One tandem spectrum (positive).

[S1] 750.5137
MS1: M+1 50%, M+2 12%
strong (>30%): 184.0731 335.2581 [C21H35O3+]
medium (5-30%): 121.1001 131.0784 293.2080 307.2219 321.2454 [C23H31N+•] 553.4307 [C29H61O9+] 571.4370 [C36H59O5+] 750.5106 [precursor]
Annotation: [M+NH4]+ of MGDG 15:3_18:3, C42H68O10 (rule-based lipid annotation). Chain lengths come from the fragments; sn-positions and double-bond positions are open. RT 3.3 min. Collision energy 20.

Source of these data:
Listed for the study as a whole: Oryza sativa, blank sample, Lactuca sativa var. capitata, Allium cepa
Acquired on: Waters Xevo G2 Q-Tof
Run details: organism: Valerianella locusta; tissue: leaf, stem; growth med: soil (promix and vermiculite)
Project: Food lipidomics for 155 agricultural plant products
